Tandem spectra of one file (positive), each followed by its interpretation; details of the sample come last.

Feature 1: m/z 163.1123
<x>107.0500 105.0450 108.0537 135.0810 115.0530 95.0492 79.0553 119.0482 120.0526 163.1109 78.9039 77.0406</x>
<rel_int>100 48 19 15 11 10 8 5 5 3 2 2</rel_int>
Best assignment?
Composition C11H15O+; not identified further. Observed at 2.9 min.
Assigned peaks: 163.1109 = C11H15O+ (precursor); 135.0810 = C9H11O+ loss of C2H4; 119.0482 = C8H7O+ loss of C3H8; 115.0530 = C9H7+ loss of C2H8O; 107.0500 = C7H7O+ loss of C4H8; 95.0492 = C6H7O+ loss of C5H8; 79.0553 = C6H7+ loss of C5H8O

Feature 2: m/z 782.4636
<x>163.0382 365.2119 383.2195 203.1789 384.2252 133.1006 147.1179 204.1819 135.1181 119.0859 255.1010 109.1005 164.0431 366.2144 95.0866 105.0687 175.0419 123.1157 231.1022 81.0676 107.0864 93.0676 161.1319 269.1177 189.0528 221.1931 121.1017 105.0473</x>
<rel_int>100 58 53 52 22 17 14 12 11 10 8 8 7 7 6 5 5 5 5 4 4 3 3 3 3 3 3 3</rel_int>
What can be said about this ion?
Composition C48H64NO8+; not identified further. Observed at 4.1 min.
Assigned peaks: 383.2195 = C24H31O4+; 365.2119 = C24H29O3+; 255.1010 = C16H15O3+; 231.1022 = C14H15O3+; 203.1789 = C15H23+; 163.0382 = C9H7O3+; 147.1179 = C11H15+; 135.1181 = C10H15+; 133.1006 = C10H13+; 123.1157 = C9H15+; 119.0859 = C9H11+; 109.1005 = C8H13+; 107.0864 = C8H11+; 105.0687 = C8H9+; 95.0866 = C7H11+

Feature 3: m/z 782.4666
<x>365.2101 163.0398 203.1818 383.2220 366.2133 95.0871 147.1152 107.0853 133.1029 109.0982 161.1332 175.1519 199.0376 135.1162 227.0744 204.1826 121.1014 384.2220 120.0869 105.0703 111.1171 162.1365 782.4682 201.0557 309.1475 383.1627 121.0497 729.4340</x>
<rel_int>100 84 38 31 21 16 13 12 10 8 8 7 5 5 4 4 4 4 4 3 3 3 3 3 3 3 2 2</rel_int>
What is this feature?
Composition C48H64NO8+; not identified further. Observed at 4.9 min.
Assigned peaks: 782.4682 = C48H64NO8+ (precursor); 383.2220 = C24H31O4+; 365.2101 = C24H29O3+; 227.0744 = C7H15O8+; 203.1818 = C15H23+; 199.0376 = C12H7O3+; 163.0398 = C9H7O3+; 161.1332 = C12H17+; 147.1152 = C11H15+; 135.1162 = C10H15+; 133.1029 = C10H13+; 121.1014 = C9H13+; 107.0853 = C8H11+; 95.0871 = C7H11+

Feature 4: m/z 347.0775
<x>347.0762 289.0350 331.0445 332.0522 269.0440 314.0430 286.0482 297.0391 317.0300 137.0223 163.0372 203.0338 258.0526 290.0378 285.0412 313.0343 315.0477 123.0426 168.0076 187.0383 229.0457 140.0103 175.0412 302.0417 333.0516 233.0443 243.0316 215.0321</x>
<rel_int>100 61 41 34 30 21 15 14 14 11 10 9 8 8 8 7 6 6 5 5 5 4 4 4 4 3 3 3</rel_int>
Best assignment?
Axillarin, COc1c(O)cc2oc(-c3ccc(O)c(O)c3)c(OC)c(=O)c2c1O or a close isomer (C17H14O8, [M+H]+). Observed at 2.7 min.
Chance of each structure for C17H14O8 [M+H]+: Axillarin, COc1c(O)cc2oc(-c3ccc(O)c(O)c3)c(OC)c(=O)c2c1O 27%; none of these 73%
Assigned peaks: 347.0762 = C17H15O8+ (precursor); 331.0445 = C16H11O8+ loss of CH4; 317.0300 = C15H9O8+ loss of C2H6; 313.0343 = C16H9O7+ loss of CH6O; 297.0391 = C16H9O6+ loss of CH6O2; 289.0350 = C14H9O7+ loss of C3H6O; 285.0412 = C15H9O6+ loss of C2H6O2; 269.0440 = C15H9O5+ loss of C2H6O3; 243.0316 = C13H7O5+; 233.0443 = C12H9O5+; 215.0321 = C12H7O4+; 203.0338 = C11H7O4+; 187.0383 = C11H7O3+; 163.0372 = C9H7O3+; 137.0223 = C7H5O3+; 123.0426 = C7H7O2+

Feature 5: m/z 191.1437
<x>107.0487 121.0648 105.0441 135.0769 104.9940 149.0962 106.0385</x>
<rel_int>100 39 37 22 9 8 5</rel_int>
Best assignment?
Composition C13H19O+; not identified further. Observed at 3.4 min.
Assigned peaks: 149.0962 = C10H13O+ loss of C3H6; 121.0648 = C8H9O+ loss of C5H10; 107.0487 = C7H7O+ loss of C6H12

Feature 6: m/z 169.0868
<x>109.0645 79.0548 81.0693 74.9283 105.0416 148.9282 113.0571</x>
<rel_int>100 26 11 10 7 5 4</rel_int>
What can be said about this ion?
Composition C9H13O3+; not identified further. Observed at 2.6 min.
Assigned peaks: 109.0645 = C7H9O+ loss of C2H4O2; 81.0693 = C6H9+ loss of C3H4O3; 79.0548 = C6H7+ loss of C3H6O3

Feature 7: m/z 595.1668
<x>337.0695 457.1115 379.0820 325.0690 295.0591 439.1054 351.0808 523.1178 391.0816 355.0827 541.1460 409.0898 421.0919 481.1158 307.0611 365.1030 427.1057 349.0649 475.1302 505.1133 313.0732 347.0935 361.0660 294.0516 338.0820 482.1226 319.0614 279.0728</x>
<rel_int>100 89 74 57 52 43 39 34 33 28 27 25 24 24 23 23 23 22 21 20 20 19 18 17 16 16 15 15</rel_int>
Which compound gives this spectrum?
Composition C27H31O15+; not identified further. Observed at 1.6 min.
Assigned peaks: 523.1178 = C27H23O11+ loss of H8O4; 457.1115 = C23H21O10+; 439.1054 = C16H23O14+; 365.1030 = C21H17O6+; 355.0827 = C19H15O7+; 351.0808 = C9H19O14+; 349.0649 = C9H17O14+; 347.0935 = C14H19O10+; 337.0695 = C19H13O6+; 325.0690 = C18H13O6+; 319.0614 = C19H11O5+; 307.0611 = C18H11O5+; 295.0591 = C17H11O5+; 279.0728 = C10H15O9+

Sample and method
Mass spectrometer: Maxis II HD Bruker q-TOF
Study design: A spectral library of natural product standards from the NIH NGC collection, analysed by untargeted LC-MS/MS in positive ionization mode. Each run is a pooled well of pure compounds from a 96-well plate, so there are no experimental groups to compare.
Run details: material: 4-(2-hydroxyethyl)phenol; run type: standard
Project: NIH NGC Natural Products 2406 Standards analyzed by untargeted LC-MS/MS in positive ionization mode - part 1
